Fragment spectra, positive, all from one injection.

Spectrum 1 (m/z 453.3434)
**Major** 114.091 [C6H12NO+], 209.165 [C12H21N2O+], 322.248 [C18H32N3O2+ loss of C6H13NO2], 435.333 [C24H43N4O3+ loss of H2O], 453.343 [precursor]
**Moderate** 96.081 [C6H10N+], 113.107 [C6H13N2+], 210.168, 226.191 [C12H24N3O+], 227.175 [C12H23N2O2+], 228.159 [C12H22NO3+], 323.252, 340.258 [C18H34N3O3+ loss of C6H11NO], 436.336
**Minor** 69.070 [C5H9+], 115.095, 208.181 [C12H22N3+], 339.275 [C18H35N4O2+ loss of C6H10O2]
The ion is C24H45N4O4+. Likely class: Lactams. tR 2.4 min.

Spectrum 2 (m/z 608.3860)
**Major** 89.060 [C4H9O2+], 133.086 [C6H13O3+]
**Moderate** 86.096, 87.044 [C4H7O2+], 177.112 [C8H17O4+]
**Minor** 70.065, 90.063, 131.070 [C6H11O3+], 134.089
The ion is C26H58NO14+. Likely class: Organooxygen compounds. tR 2.5 min.

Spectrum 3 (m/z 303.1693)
**Major** 133.065 [C9H9O+ loss of C8H14N2O2], 180.102 [C10H14NO2+ loss of C7H9NO]
**Moderate** 124.076 [C7H10NO+ loss of C10H13NO2], 147.080 [C10H11O+ loss of C7H12N2O2], 173.096 [C12H13O+ loss of C5H10N2O2], 181.105, 191.106 [C12H15O2+ loss of C5H8N2O], 303.168 [precursor]
**Minor** 84.081 [C5H10N+], 107.049 [C7H7O+ loss of C10H16N2O2], 138.091, 239.107 [C16H15O2+ loss of CH8N2O], 257.164
Ion formula probably C17H23N2O3+. tR 2.7 min.

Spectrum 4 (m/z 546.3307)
**Major** 70.065 [C4H8N+], 86.097 [C5H12N+], 187.108 [C8H15N2O3+], 219.149 [C13H19N2O+]
**Moderate** 72.081 [C4H10N+], 120.081 [C8H10N+], 140.068, 188.111, 247.144 [C14H19N2O2+]
The ion is C28H44N5O6+. Likely class: Polypeptides. tR 2.7 min.

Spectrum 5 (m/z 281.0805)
**Major** 107.049 [C7H7O+ loss of C10H6O3], 133.065 [C9H9O+ loss of C8H4O3], 187.075, 219.080 [C16H11O+ loss of CH2O3], 237.091 [C16H13O2+ loss of CO2], 263.070 [C17H11O3+ loss of H2O], 263.106
**Moderate** 108.052, 144.057 [C10H8O+•], 145.065 [C10H9O+ loss of C7H4O3], 161.060 [C10H9O2+ loss of C7H4O2], 191.085 [C15H11+ loss of C2H2O4], 209.096 [C15H13O+ loss of C2O3], 220.084, 238.095, 239.107, 259.046, 264.073
The ion is C17H13O4+. tR 2.7 min.

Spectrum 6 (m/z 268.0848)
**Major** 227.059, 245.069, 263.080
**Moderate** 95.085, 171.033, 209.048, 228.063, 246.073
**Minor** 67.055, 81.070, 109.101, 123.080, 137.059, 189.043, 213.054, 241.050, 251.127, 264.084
Unassigned. tR 2.8 min.

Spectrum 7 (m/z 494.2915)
**Major** 104.107 [C5H14NO+], 184.073 [C5H15NO4P+]
**Moderate** 86.097 [C5H12N+], 89.060 [C4H9O2+], 124.999 [C2H6O4P+], 133.086 [C6H13O3+]
**Minor** 103.039 [C4H7O3+], 185.076
The ion is C23H45NO8P+. Likely class: Glycerophospholipids. tR 3.0 min.

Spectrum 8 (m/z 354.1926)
**Major** 69.070 [C5H9+], 81.070 [C6H9+], 86.096 [C5H12N+], 95.086 [C7H11+], 107.085 [C8H11+], 109.101 [C8H13+], 119.085 [C9H11+], 121.101 [C9H13+], 123.117 [C9H15+], 135.081 [C9H11O+], 177.091 [C11H13O2+ loss of C7H15NO4], 205.086 [C12H13O3+ loss of C6H15NO3], 223.098 [C12H15O4+ loss of C6H13NO2], 290.174 [C17H24NO3+ loss of CH2O2 + H2O]
**Moderate** 93.070 [C7H9+], 109.065 [C7H9O+], 133.101 [C10H13+], 308.184 [C17H26NO4+ loss of CH2O2]
Ion C18H28NO6+, likely [M+H]+ of C18H27NO6; structure open. Likely class: Carboxylic acids and derivatives. tR 3.0 min.
Possible structures for C18H27NO6 [M+H]+ (probability): CCC(C)C(NC(=O)CC1CCC(=O)C1CC=CCC(=O)O)C(=O)O: 0.48 | other: 0.52

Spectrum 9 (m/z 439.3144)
**Major** 439.315 [precursor]
**Moderate** 81.070 [C6H9+], 89.060, 95.086 [C7H11+], 119.086 [C9H11+], 177.054 [C10H9O3+]
**Minor** 67.055 [C5H7+], 70.065 [C4H8N+], 84.081 [C5H10N+], 93.070 [C7H9+], 103.039 [C4H7O3+], 107.086 [C8H11+], 109.065 [C7H9O+], 109.101 [C8H13+], 121.101 [C9H13+], 125.096 [C8H13O+], 133.086, 133.101 [C10H13+]
The ion is C22H44N2NaO5+. This ion alone may not settle the call. tR 3.3 min.

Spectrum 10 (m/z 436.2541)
**Major** 97.101 [C7H13+], 121.101 [C9H13+], 125.096 [C8H13O+], 167.106 [C10H15O2+], 171.102 [C9H15O3+], 185.117 [C10H17O3+], 189.112 [C9H17O4+], 213.111 [C11H17O4+], 269.147, 401.217 [C20H33O8+ loss of H2O + NH3]
**Moderate** 67.055 [C5H7+], 81.070 [C6H9+], 95.085 [C7H11+], 107.085 [C8H11+], 149.096 [C10H13O+], 177.091 [C11H13O2+], 195.101 [C11H15O3+], 355.212 [C19H31O6+ loss of CH7NO3]
The ion is C20H38NO9+. tR 3.6 min.

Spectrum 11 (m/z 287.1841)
**Major** 57.034 [C3H5O+], 67.054 [C5H7+], 81.070 [C6H9+], 93.070 [C7H9+ loss of C8H18O5], 95.085 [C7H11+ loss of C8H16O5], 103.039 [C4H7O3+ loss of C11H20O2], 107.085 [C8H11+ loss of C7H16O5], 133.101 [C10H13+ loss of C5H14O5], 135.117 [C10H15+ loss of C5H12O5], 149.132 [C11H17+ loss of C4H10O5], 159.117 [C12H15+ loss of C3H12O5], 177.127 [C12H17O+ loss of C3H10O4], 195.138 [C12H19O2+ loss of C3H8O3]
**Moderate** 79.054 [C6H7+], 97.065 [C6H9O+ loss of C9H18O4], 117.070 [C9H9+ loss of C6H18O5], 121.101 [C9H13+ loss of C6H14O5], 269.174 [C15H25O4+ loss of H2O]
The ion is C15H27O5+. tR 3.7 min.

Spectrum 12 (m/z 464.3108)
**Major** 110.071 [C5H8N3+], 156.077 [C6H10N3O2+], 464.311 [precursor]
**Moderate** 81.070 [C6H9+], 83.060 [C4H7N2+], 95.060 [C5H7N2+], 112.087 [C5H10N3+], 418.306 [C24H40N3O3+ loss of CH2O2], 419.307
**Minor** 95.085 [C7H11+], 107.086 [C8H11+], 111.074, 133.101, 136.062, 420.320 [C24H42N3O3+ loss of CO2]
The ion is C25H42N3O5+. Likely class: Carboxylic acids and derivatives. tR 3.8 min.

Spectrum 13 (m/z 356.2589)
**Major** 81.070 [C6H9+], 93.070 [C7H9+], 95.085 [C7H11+], 105.070 [C8H9+], 107.085 [C8H11+], 109.101 [C8H13+], 119.085 [C9H11+], 121.101 [C9H13+], 131.085 [C10H11+], 133.101 [C10H13+], 145.101 [C11H13+], 147.117 [C11H15+], 159.117 [C12H15+ loss of C11H19NO2], 199.148 [C15H19+ loss of C8H15NO2], 213.163 [C16H21+ loss of C7H13NO2], 227.179 [C17H23+ loss of C6H11NO2], 356.259 [precursor]
**Moderate** 135.117 [C10H15+]
Ion C23H34NO2+; neutral C23H33NO2, RDBE 8; structure open. tR 3.8 min.

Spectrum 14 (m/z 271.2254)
**Major** 55.055 [C4H7+], 67.055 [C5H7+], 69.070 [C5H9+], 81.070 [C6H9+ loss of C10H22O3], 83.086 [C6H11+ loss of C10H20O3], 93.070 [C7H9+ loss of C9H22O3], 95.086 [C7H11+ loss of C9H20O3], 97.101 [C7H13+ loss of C9H18O3], 107.085 [C8H11+ loss of C8H20O3], 109.101 [C8H13+ loss of C8H18O3], 111.117, 121.101 [C9H13+ loss of C7H18O3], 133.101 [C10H13+ loss of C6H18O3], 135.117 [C10H15+ loss of C6H16O3], 147.117 [C11H15+ loss of C5H16O3], 161.132, 217.195 [C16H25+ loss of 3 H2O], 235.206 [C16H27O+ loss of 2 H2O]
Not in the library, but it fragments like Nephrosteranic acid (CCCCCCCCCCCC1OC(=O)C(C)C1C(=O)O) offset by -27.9949 = -CO. 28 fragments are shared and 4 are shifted. Likely C16H30O3, observed as [M+H]+. The link is tentative. tR 4.0 min.

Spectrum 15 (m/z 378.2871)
**Major** 81.070 [C6H9+], 95.085 [C7H11+], 121.101 [C9H13+], 275.200 [C18H27O2+ loss of CH13NO4], 293.210 [C18H29O3+ loss of CH11NO3], 325.236 [C19H33O4+ loss of 2 H2O + NH3]
**Moderate** 67.055 [C5H7+], 107.085 [C8H11+], 109.101 [C8H13+], 133.101 [C10H13+], 147.116 [C11H15+], 149.096 [C10H13O+], 153.091 [C9H13O2+], 155.106 [C9H15O2+], 173.117 [C9H17O3+], 276.203, 294.212, 307.226 [C19H31O3+ loss of H9NO3]
Ion C19H40NO6+, likely [M+NH4]+ of C19H36O6; structure open. Likely class: Fatty Acyls. tR 4.3 min.

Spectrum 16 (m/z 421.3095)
**Major** 81.070 [C6H9+], 95.085 [C7H11+], 107.085 [C8H11+], 109.101 [C8H13+], 119.085 [C9H11+], 121.101 [C9H13+], 145.101 [C11H13+], 147.117 [C11H15+], 159.117 [C12H15+], 171.117 [C13H15+], 173.132 [C13H17+], 187.148 [C14H19+], 199.148 [C15H19+], 201.164 [C15H21+], 213.164 [C16H21+], 339.232 [C23H31O2+ loss of C6H10], 357.242, 421.305
The ion is C29H41O2+. tR 4.4 min.

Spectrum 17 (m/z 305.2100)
**Major** 149.096 [C10H13O+ loss of C9H16O2]
**Moderate** 90.976, 91.054, 95.086 [C7H11+], 113.059, 122.081, 150.099, 151.075, 305.207
**Minor** 58.066
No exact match. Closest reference: 5'-Carboxy-alpha-chromanol, Cc1c(C)c2c(c(C)c1O)CCC(C)(CCCC(C)C(=O)O)O2 ([M+H]+ 321.2060), shifted by -15.9949 (-O). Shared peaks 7, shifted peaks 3. Likely C19H28O3, observed as [M+H]+. Reads as one oxygen fewer (a deoxy form). Treat the relationship as a lead only. tR 4.6 min.

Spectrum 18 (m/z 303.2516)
**Major** 69.070 [C5H9+], 81.070 [C6H9+], 83.086 [C6H11+], 91.054 [C7H7+], 95.085 [C7H11+], 97.101 [C7H13+], 109.101 [C8H13+ loss of C9H22O4], 111.117 [C8H15+ loss of C9H20O4], 113.060 [C6H9O2+ loss of C11H26O2], 121.101 [C9H13+ loss of C8H22O4], 123.117 [C9H15+ loss of C8H20O4], 133.101 [C10H13+ loss of C7H22O4], 135.117 [C10H15+ loss of C7H20O4], 147.117 [C11H15+ loss of C6H20O4], 161.132 [C12H17+ loss of C5H18O4], 217.195 [C16H25+ loss of CH10O4], 235.205 [C16H27O+ loss of CH8O3], 253.215 [C16H29O2+ loss of CH6O2]
Ion C17H35O4+, likely [M+H]+ of C17H34O4; structure open. Likely class: Fatty Acyls. tR 4.7 min.
Possible structures for C17H34O4 [M+H]+ (probability): methyl 10,16-dihydroxyhexadecanoate, COC(=O)CCCCCCCCC(O)CCCCCCO: 0.28 | methyl 9,16-dihydroxyhexadecanoate, COC(=O)CCCCCCCC(O)CCCCCCCO: 0.14 | methyl 7,16-dihydroxyhexadecanoate, COC(=O)CCCCCC(O)CCCCCCCCCO: 0.04 | methyl 8,16-dihydroxyhexadecanoate, COC(=O)CCCCCCC(O)CCCCCCCCO: 0.03 | other: 0.51

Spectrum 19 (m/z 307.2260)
**Major** 67.055 [C5H7+], 69.070 [C5H9+], 79.054 [C6H7+], 81.070 [C6H9+], 93.070 [C7H9+], 95.086 [C7H11+], 105.069 [C8H9+], 107.086 [C8H11+], 111.080 [C7H11O+ loss of C12H20O2], 119.085 [C9H11+ loss of C10H20O3], 121.101 [C9H13+ loss of C10H18O3], 123.080 [C8H11O+ loss of C11H20O2], 123.117 [C9H15+ loss of C10H16O3], 131.085 [C10H11+ loss of C9H20O3], 133.101 [C10H13+ loss of C9H18O3], 135.117 [C10H15+ loss of C9H16O3], 275.199 [C18H27O2+ loss of CH4O], 307.225 [precursor]
The ion is C19H31O3+. tR 5.0 min.

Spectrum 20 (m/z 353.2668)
**Major** 353.267 [precursor]
**Minor** 67.055 [C5H7+], 71.086 [C5H11+], 81.070 [C6H9+], 93.070 [C7H9+], 95.086 [C7H11+], 99.081 [C6H11O+], 103.075, 107.086 [C8H11+], 109.101 [C8H13+], 119.086 [C9H11+], 121.101 [C9H13+], 133.101 [C10H13+], 135.117 [C10H15+], 149.096 [C10H13O+], 165.091 [C10H13O2+ loss of C11H24O2], 293.209, 308.900
Level 3: related to FA 18:3;O, with +C3H6O (+58.0419 Da). 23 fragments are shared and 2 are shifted. Ion C21H37O4+, neutral C21H36O4. Treat the relationship as a lead only. tR 5.1 min.

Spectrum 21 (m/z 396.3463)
**Major** 102.091 [C5H12NO+], 379.312, 396.347 [precursor]
**Moderate** 67.055 [C5H7+], 81.070 [C6H9+], 89.060, 95.086 [C7H11+], 104.107 [C5H14NO+], 109.101 [C8H13+]
**Minor** 57.070 [C4H9+], 59.050 [C3H7O+], 69.045, 71.086 [C5H11+], 93.070 [C7H9+], 107.085 [C8H11+], 119.085 [C9H11+], 121.101 [C9H13+], 133.086
The ion is C24H46NO3+. tR 5.1 min.

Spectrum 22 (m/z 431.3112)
**Major** 106.050 [C3H8NO3+], 145.061 [C5H9N2O3+], 326.269 [C19H36NO3+ loss of C3H7NO3]
**Moderate** 60.045 [C2H6NO+], 95.086 [C7H11+], 97.101 [C7H13+], 116.034 [C4H6NO3+], 163.071 [C5H11N2O4+], 280.263 [C18H34NO+ loss of C4H9NO5], 298.273 [C18H36NO2+ loss of C4H7NO4], 327.272, 395.290 [C22H39N2O4+ loss of 2 H2O], 413.300 [C22H41N2O5+ loss of H2O], 414.304
**Minor** 81.070 [C6H9+], 146.064, 281.266, 299.276
Ion C22H43N2O6+, likely [M+H]+ of C22H42N2O6; structure open. Likely class: Carboxylic acids and derivatives. tR 5.2 min.
Possible structures for C22H42N2O6 [M+H]+ (probability): N-3-hydroxy-13-methyl-hexadecanoyl glycyl-serine, CC(C)CCCCCCCCCCCC(O)CC(=O)NCC(=O)NC(CO)C(=O)O: 0.30 | CCCCCCCCCCCCCCC(O)CC(=O)NCC(=O)NC(CO)C(=O)O (in silico): 0.03 | CCCC(C)CCCCCCCCCC(O)CC(=O)NCC(=O)NC(CO)C(=O)O: 0.03 | other: 0.64

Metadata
Sample origin: Mus musculus
MS platform: Q Exactive
Strain: C57BL/6N
Method: C18 UHPLC, Q Exactive, positive mode
Material: feces
Study: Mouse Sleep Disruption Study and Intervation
